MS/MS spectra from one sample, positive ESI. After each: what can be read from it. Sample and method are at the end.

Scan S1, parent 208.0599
162.0550 [999] [C9H8NO2+ (loss of CH2O2)]
144.0443 [536] [C9H6NO+ (loss of CH2O2 + H2O)]
116.0499 [291] [C8H6N+ (loss of C2H4O4)]
134.0601 [180] [C8H8NO+ (loss of C2H2O3)]
163.0580 [128]
148.0384 [85] [C8H6NO2+ (loss of C2H4O2)]
What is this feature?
C10H10NO4+; most likely C10H9NO4 as [M+H]+. No structure assigned. Class: Indoles and derivatives. Elutes at 111 s.
Chance of each structure for C10H9NO4 [M+H]+: 2-(7-hydroxy-2-oxo-1,3-dihydroindol-3-yl)acetic acid, O=C(O)CC1C(=O)Nc2c(O)cccc21, p=0.14; 2-(6-hydroxy-2-oxo-1,3-dihydroindol-3-yl)acetic acid, O=C(O)CC1C(=O)Nc2cc(O)ccc21, p=0.05; 2-(5-hydroxy-2-oxo-1,3-dihydroindol-3-yl)acetic acid, O=C(O)CC1C(=O)Nc2ccc(O)cc21 (in silico), p=0.03; not listed, p=0.78

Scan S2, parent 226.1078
126.0555 [999] [C6H8NO2+]
226.1071 [530] [C11H16NO4+ precursor]
127.0394 [281] [C6H7O3+ (loss of C5H9NO)]
208.0961 [141] [C11H14NO3+ (loss of H2O)]
136.0755 [58] [C8H10NO+ (loss of C3H6O3)]
164.0694 [56] [C9H10NO2+ (loss of C2H6O2)]
Annotation?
C11H16NO4+; most likely C11H15NO4 as [M+H]+. No structure assigned. Elutes at 42 s.
Chance of each structure for C11H15NO4 [M+H]+: 5-(3-hydroxy-2-methyl-4-oxo-1-pyridinyl)pentanoic acid, Cc1c(O)c(=O)ccn1CCCCC(=O)O, p=0.22; not listed, p=0.78

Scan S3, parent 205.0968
118.0655 [999] [C8H8N+ from *c1c[nH]c2ccccc12]
146.0599 [927] [C9H8NO+ (loss of C2H5NO)]
143.0726 [696] [C10H9N+•]
132.0803 [450] [C9H10N+ from *Cc1c[nH]c2ccccc12]
144.0806 [444] [C10H10N+ (loss of CH3NO2)]
142.0644 [329] [C10H8N+ (loss of CH5NO2)]
117.0587 [289]
115.0548 [280] [C9H7+ (loss of C2H6N2O2)]
130.0648 [276] [C9H8N+ indolylmethyl (quinolinium)]
170.0601 [269] [C11H8NO+ (loss of H2O + NH3)]
Identity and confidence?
C11H12N2O2, seen as [M+H]+. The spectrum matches Tryptophan, NC(Cc1c[nH]c2ccccc12)C(=O)O (MSI level 2). Elutes at 54 s.

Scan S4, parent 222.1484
122.0967 [999] [C8H12N+]
222.1480 [546] [C13H20NO2+ precursor]
107.0732 [320] [C7H9N+•]
161.1068 [223]
123.0986 [184]
120.0818 [137]
106.0673 [104]
124.0748 [101] [C7H10NO+ (loss of C6H10O)]
120.0433 [94] [C7H6NO+]
178.1237 [90] [C11H16NO+ (loss of C2H4O)]
Which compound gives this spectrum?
Ion formula C13H20NO2+; adduct and structure open. Elutes at 67 s.

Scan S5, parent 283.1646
283.1641 [999] [C14H23N2O4+ precursor]
183.1124 [602] [C9H15N2O2+]
165.0538 [212] [C9H9O3+]
137.1076 [69] [C8H13N2+]
166.0567 [54]
184.1144 [48]
101.0597 [44] [C5H9O2+]
123.0442 [38] [C7H7O2+]
197.1243 [31]
120.0809 [31] [C8H10N+]
What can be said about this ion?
C14H23N2O4+; most likely C14H22N2O4 as [M+H]+. No structure assigned. Elutes at 61 s.

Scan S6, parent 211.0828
211.0816 [999] [C8H11N4O3+ precursor]
196.0580 [747] [C7H8N4O3+•]
154.0612 [607] [C6H8N3O2+ (loss of C2H3NO)]
139.0382 [536]
126.0660 [341] [C5H8N3O+ (loss of C3H3NO2)]
147.0922 [204]
138.0305 [152] [C5H4N3O2+ (loss of C3H7NO)]
152.0701 [135]
125.0581 [129] [C5H7N3O+•]
111.0902 [128]
Annotation?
Ion formula C8H11N4O3+; adduct and structure open. Elutes at 65 s.

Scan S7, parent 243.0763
197.0701 [999] [C12H9N2O+ (loss of CH2O2)]
215.0799 [527] [C12H11N2O2+ (loss of CO)]
170.0595 [230] [C11H8NO+ (loss of C2H3NO2)]
214.0849 [107]
198.0745 [98]
229.1095 [87]
216.0851 [67]
169.0751 [54] [C11H9N2+ (loss of C2H2O3)]
179.0618 [42]
169.0468 [42]
What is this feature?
C13H11N2O3+; most likely C13H10N2O3 as [M+H]+. No structure assigned. Elutes at 91 s.
Chance of each structure for C13H10N2O3 [M+H]+: Cc1nc(C(=O)O)cc2c1[nH]c1ccc(O)cc12 (in silico), p=0.08; 5-(6-hydroxy-1H-indol-3-yl)-1H-pyrrole-2-carboxylic acid, O=C(O)c1ccc(-c2c[nH]c3cc(O)ccc23)[nH]1, p=0.04; Cc1nc(C(=O)O)cc2c1[nH]c1cc(O)ccc12 (in silico), p=0.03; 5-(4-hydroxy-1H-indol-3-yl)-1H-pyrrole-2-carboxylic acid, O=C(O)c1ccc(-c2c[nH]c3cccc(O)c23)[nH]1, p=0.03; not listed, p=0.82

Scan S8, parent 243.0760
197.0704 [999] [C12H9N2O+ (loss of CH2O2)]
215.0804 [594] [C12H11N2O2+ (loss of CO)]
170.0597 [239] [C11H8NO+ (loss of C2H3NO2)]
198.0730 [163]
214.0852 [92]
229.1085 [69]
216.0827 [59]
169.0765 [56] [C11H9N2+ (loss of C2H2O3)]
243.0735 [47] [C13H11N2O3+ precursor]
179.0592 [41] [C12H7N2+ (loss of CH2O2 + H2O)]
Annotation?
C13H11N2O3+; most likely C13H10N2O3 as [M+H]+. No structure assigned. Elutes at 92 s.
Chance of each structure for C13H10N2O3 [M+H]+: Cc1nc(C(=O)O)cc2c1[nH]c1ccc(O)cc12 (in silico), p=0.08; 5-(6-hydroxy-1H-indol-3-yl)-1H-pyrrole-2-carboxylic acid, O=C(O)c1ccc(-c2c[nH]c3cc(O)ccc23)[nH]1, p=0.04; Cc1nc(C(=O)O)cc2c1[nH]c1cc(O)ccc12 (in silico), p=0.03; 5-(4-hydroxy-1H-indol-3-yl)-1H-pyrrole-2-carboxylic acid, O=C(O)c1ccc(-c2c[nH]c3cccc(O)c23)[nH]1, p=0.03; not listed, p=0.82

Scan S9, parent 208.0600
162.0551 [999] [C9H8NO2+ (loss of CH2O2)]
144.0444 [418] [C9H6NO+ (loss of CH2O2 + H2O)]
116.0499 [245] [C8H6N+ (loss of C2H4O4)]
134.0600 [199] [C8H8NO+ (loss of C2H2O3)]
163.0574 [147]
148.0394 [94] [C8H6NO2+ (loss of C2H4O2)]
163.1222 [45]
145.0487 [44]
Annotation?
C10H10NO4+; most likely C10H9NO4 as [M+H]+. No structure assigned. Elutes at 102 s.
Chance of each structure for C10H9NO4 [M+H]+: 2-(7-hydroxy-2-oxo-1,3-dihydroindol-3-yl)acetic acid, O=C(O)CC1C(=O)Nc2c(O)cccc21, p=0.14; 2-(6-hydroxy-2-oxo-1,3-dihydroindol-3-yl)acetic acid, O=C(O)CC1C(=O)Nc2cc(O)ccc21, p=0.05; 2-(5-hydroxy-2-oxo-1,3-dihydroindol-3-yl)acetic acid, O=C(O)CC1C(=O)Nc2ccc(O)cc21 (in silico), p=0.03; not listed, p=0.78

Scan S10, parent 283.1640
283.1648 [999] [C14H23N2O4+ precursor]
183.1128 [585] [C9H15N2O2+]
165.0540 [282] [C9H9O3+]
165.1023 [84] [C9H13N2O+]
184.1154 [77]
101.0608 [74]
166.0575 [54]
281.1499 [50]
182.0822 [48] [C9H12NO3+]
123.0446 [47] [C7H7O2+]
Best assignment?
C14H23N2O4+; most likely C14H22N2O4 as [M+H]+. No structure assigned. Elutes at 60 s.

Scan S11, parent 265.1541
165.1024 [999] [C9H13N2O+]
265.1540 [648] [C14H21N2O3+ precursor]
123.0917 [134] [C7H11N2+]
166.0987 [69]
147.0923 [65] [C9H11N2+]
101.0609 [48]
123.0564 [41]
167.0803 [41] [C8H11N2O2+ (loss of C6H10O)]
Best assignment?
Best ion formula, uncertain: C14H21N2O3+. Elutes at 47 s.

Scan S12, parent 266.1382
120.0816 [999] [C8H10N+]
180.1009 [702] [C10H14NO2+ (loss of C4H6O2)]
148.0748 [373] [C9H10NO+]
266.1383 [324] [C14H20NO4+ precursor]
103.0556 [161]
121.0835 [144]
181.1018 [107]
166.0860 [97] [C9H12NO2+]
176.1048 [84]
164.0696 [80] [C9H10NO2+]
What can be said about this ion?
Ion formula C14H20NO4+; adduct and structure open. Elutes at 90 s.

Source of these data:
Organism or sample type: Homo sapiens
MS platform: maXis
Material: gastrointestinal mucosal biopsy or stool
Method: aqueous extract, maXis
Data set: Human dataset
Keywords: Human, Gastrointestinal tract
